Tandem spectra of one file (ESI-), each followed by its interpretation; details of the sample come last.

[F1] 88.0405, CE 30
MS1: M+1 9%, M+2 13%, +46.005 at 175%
strong (>30%): 71.0140 [C3H3O2- (loss of NH3)] 88.0405 [C3H6NO2- (precursor)]
medium (5-30%): 74.9081 85.0886
Annotation: Likely formula C3H7NO2 ([M-H]-, ion C3H6NO2-). (p = 0.93). It comes off at 170 s.
Candidates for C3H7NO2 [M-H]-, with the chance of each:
32% Lactamide, CC(O)C(N)=O
11% Alanine, CC(N)C(=O)O
4% 2-amino-3-methyloxiran-2-ol, CC1OC1(N)O
53% something else

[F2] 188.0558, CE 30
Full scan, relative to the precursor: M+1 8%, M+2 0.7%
strong (>30%): 59.0136 [C2H3O2- acetate or sugar cross-ring ion] 102.0558 [C4H8NO2- (loss of C3H2O3)] 128.0345 [C5H6NO3- (piece *CC(N=C(C)O)C(=O)O)] 144.0658 [C6H10NO3- (loss of CO2)]
medium (5-30%): 58.0296 [C2H4NO-] 100.0768 [C5H10NO- (loss of C2O4)] 126.0553 [C6H8NO2- (loss of CH2O3)] 141.8674 146.0449 [C5H8NO4- (loss of C2H2O)] 170.0452 [C7H8NO4- (loss of H2O)] 188.0558 [C7H10NO5- (precursor)]
weak (<5%): 84.0454 [C4H6NO-] 100.0403 [C4H6NO2- (loss of C3H4O3)] 159.8780
Annotation: Putatively N-acetyl-dl-glutamic acid (C7H11NO5, [M-H]-): CC(O)=NC(CCC(=O)O)C(=O)O. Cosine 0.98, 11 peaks. It comes off at 281 s.

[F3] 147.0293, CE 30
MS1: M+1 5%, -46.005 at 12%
strong (>30%): 57.0342 [C3H5O- (loss of C2H2O4)] 85.0294 [C4H5O2- (loss of CH2O3)] 101.0241 [C4H5O3- (loss of CH2O2)] 129.0184 [C5H5O4- (loss of H2O)]
medium (5-30%): 61.9882 68.9959 103.0398 [C4H7O3- (loss of CO2)] 147.0295 [C5H7O5- (precursor)]
weak (<5%): 102.9482
Annotation: Ion formula C5H7O5-; adduct and structure open. Class: Hydroxy acids and derivatives. (p = 0.92). It comes off at 288 s.

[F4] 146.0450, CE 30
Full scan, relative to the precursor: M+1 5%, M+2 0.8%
strong (>30%): 58.0295 [C2H4NO- (loss of C3H4O3)] 74.0247 [C2H4NO2- (loss of C3H4O2)] 84.0455 [C4H6NO- (loss of CH2O3)] 102.0556 [C4H8NO2- (loss of CO2)] 146.0454 [C5H8NO4- (precursor)]
medium (5-30%): 68.9957 71.0135 [C3H3O2- (loss of C2H5NO2)] 87.9254 100.0399 [C4H6NO2- (loss of CH2O2)] 102.9482 107.8715
Annotation: Ion formula C5H8NO4-; adduct and structure open. (p = 1.00). It comes off at 242 s.

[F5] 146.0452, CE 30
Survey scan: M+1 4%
strong (>30%): 58.0297 [C2H4NO- (loss of C3H4O3)] 74.0248 [C2H4NO2- (loss of C3H4O2)] 102.0558 [C4H8NO2- (loss of CO2)] 129.0186 [C5H5O4- (loss of NH3)] 146.0455 [C5H8NO4- (precursor)]
medium (5-30%): 83.0955 84.0453 [C4H6NO- (loss of CH2O3)] 85.0296 [C4H5O2- (loss of CH3NO2)] 94.0313 101.0245 [C4H5O3- (loss of CH3NO)] 114.1547
Annotation: Ion formula C5H8NO4-; adduct and structure open. May be an in-source fragment. (p = 0.93). It comes off at 265 s.

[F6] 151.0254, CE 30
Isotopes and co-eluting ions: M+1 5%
strong (>30%): 108.0199 [C4H2N3O- (loss of HNCO)] 151.0256 [C5H3N4O2- (precursor)]
weak (<5%): 83.9867 126.0301 130.9940
Annotation: Likely formula C5H4N4O2 ([M-H]-, ion C5H3N4O2-). (p = 0.98). It comes off at 202 s.
Candidates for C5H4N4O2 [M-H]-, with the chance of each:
18% Oxypurinol, O=c1nc2[nH][nH]cc-2c(=O)[nH]1
82% something else

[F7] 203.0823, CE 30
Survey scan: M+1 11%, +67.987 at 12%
strong (>30%): 74.0245 [C2H4NO2- glycinate] 116.0496 [C8H6N- (piece *c1c[nH]c2ccccc12)] 203.0822 [C11H11N2O2- (precursor)]
medium (5-30%): 72.0089 [C2H2NO2-] 116.9947 142.0654 [C10H8N- (loss of CH3NO2)] 159.0919 [C10H11N2- (loss of CO2)] 182.9870 186.0559 [C11H8NO2- (loss of NH3)]
weak (<5%): 75.0052 127.8792 130.0652 [C9H8N- (piece *Cc1c[nH]c2ccccc12)] 154.9927 177.9312
Annotation: Neutral formula C11H12N2O2 ([M-H]-); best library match Tryptophan, SMILES NC(Cc1c[nH]c2ccccc12)C(=O)O. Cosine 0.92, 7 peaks. It comes off at 290 s.

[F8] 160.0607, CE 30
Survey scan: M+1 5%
strong (>30%): 74.0247 [C2H4NO2- glycinate] 98.0247 [C4H4NO2- (loss of C2H6O2)]
medium (5-30%): 70.0298 [C3H4NO- (loss of C3H6O3)] 72.0453 [C3H6NO- (loss of C3H4O3)] 116.0345 [C4H6NO3- (loss of C2H4O)]
weak (<5%): 98.0611 145.9976
Annotation: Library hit: CC(O)=NC(C(=O)O)C(C)O; C6H11NO4; [M-H]-. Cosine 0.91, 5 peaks. It comes off at 256 s.

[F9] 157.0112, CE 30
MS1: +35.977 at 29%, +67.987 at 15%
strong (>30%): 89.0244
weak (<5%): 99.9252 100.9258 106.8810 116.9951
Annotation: No annotation. It comes off at 185 s.

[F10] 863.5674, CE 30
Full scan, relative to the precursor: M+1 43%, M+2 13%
strong (>30%): 863.5668 [C45H84O13P- (precursor)]
medium (5-30%): 78.9590 [O3P-] 152.9950 [C3H6O5P-] 241.0115 281.2485 [C18H33O2-] 283.2642 [C18H35O2-]
weak (<5%): 95.9527 96.9692 [H2O4P-] 213.9900 223.0016 259.0213 [C6H12O9P-] 281.2824 [C19H37O-] 283.2992 [C19H39O-] 303.3651 419.2570 495.5255 581.3113
Annotation: Fragments are those of a phosphatidylinositol. Mass fits PI 18:0_18:1, C45H85O13P, as [M-H]-. It comes off at 167 s.

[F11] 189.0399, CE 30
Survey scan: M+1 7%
strong (>30%): 99.0086 [C4H3O3- (loss of C3H6O3)] 129.0186 [C5H5O4- (loss of C2H4O2)]
medium (5-30%): 118.9935 120.9899 144.9587 144.9712 168.9907 174.0162 189.0399 [C7H9O6- (precursor)]
Annotation: Ion formula C7H9O6-; adduct and structure open. (p = 0.97). It comes off at 250 s.

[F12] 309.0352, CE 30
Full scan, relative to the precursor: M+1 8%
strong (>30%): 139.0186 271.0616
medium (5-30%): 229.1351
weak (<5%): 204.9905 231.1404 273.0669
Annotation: Unknown. It comes off at 259 s.

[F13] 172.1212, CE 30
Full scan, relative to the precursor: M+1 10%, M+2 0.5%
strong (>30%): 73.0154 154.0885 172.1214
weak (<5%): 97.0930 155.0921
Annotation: No confident match or formula. It comes off at 287 s.

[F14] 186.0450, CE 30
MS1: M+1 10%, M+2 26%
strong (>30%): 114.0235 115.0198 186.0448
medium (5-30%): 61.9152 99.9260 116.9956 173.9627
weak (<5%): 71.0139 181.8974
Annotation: Unknown. It comes off at 189 s.

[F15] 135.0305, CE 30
strong (>30%): 92.0254 [C4H2N3- (loss of HNCO)] 135.0305 [C5H3N4O- (precursor)]
medium (5-30%): 65.0141 [C3HN2- (loss of C2H2N2O)] 66.9987 115.0198
Annotation: Ion formula C5H3N4O-; adduct and structure open. (p = 0.92). It comes off at 184 s.

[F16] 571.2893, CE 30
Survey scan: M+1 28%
strong (>30%): 255.2329 [C16H31O2-] 571.2892 [C25H48O12P- (precursor)]
medium (5-30%): 78.9588 [O3P-] 152.9952 [C3H6O5P-] 241.0116 391.2228 [C19H36O6P-]
weak (<5%): 52.0745 83.0752 96.9693 [H2O4P-] 179.2234 315.0499 [C9H16O10P-]
Annotation: Lipid: LPI 16:0 (C25H49O12P, [M-H]-). It comes off at 289 s.

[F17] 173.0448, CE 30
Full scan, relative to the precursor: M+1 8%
strong (>30%): 61.9883 85.0295 [C4H5O2- (loss of C3H4O3)] 87.0089 [C3H3O3- (loss of C4H6O2)] 111.0445 [C6H7O2- (loss of CH2O3)] 128.8770 129.0548 [C6H9O3- (loss of CO2)] 132.9902 152.9958 154.9466 155.0349 [C7H7O4- (loss of H2O)] 173.0449 [C7H9O5- (precursor)]
medium (5-30%): 52.0462 57.0342 [C3H5O-] 62.9700 83.0502 [C5H7O- (loss of C2H2O4)] 89.0243 [C3H5O3- (loss of C4H4O2)] 104.9948 146.1761
Annotation: Ion formula C7H9O5-; adduct and structure open. (p = 0.98). It comes off at 219 s.

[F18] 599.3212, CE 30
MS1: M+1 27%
strong (>30%): 283.2642 [C18H35O2-] 599.3210 [C27H52O12P- (precursor)]
medium (5-30%): 78.9589 [O3P-] 152.9950 [C3H6O5P-] 241.0118 315.0501
weak (<5%): 96.9692 [H2O4P-] 223.0013 419.2551 [C21H40O6P-]
Annotation: lysophosphatidylinositol; LPI 18:0; C27H53O12P; [M-H]-. It comes off at 284 s.

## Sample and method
MS platform: Thermo Q Exactive HF hybrid Orbitrap
Run type: pooled QC
This injection: chromatography: HILIC; XBridge BEH Amide (100 x 2.1mm,2.5um); material: HEK cells
Dataset: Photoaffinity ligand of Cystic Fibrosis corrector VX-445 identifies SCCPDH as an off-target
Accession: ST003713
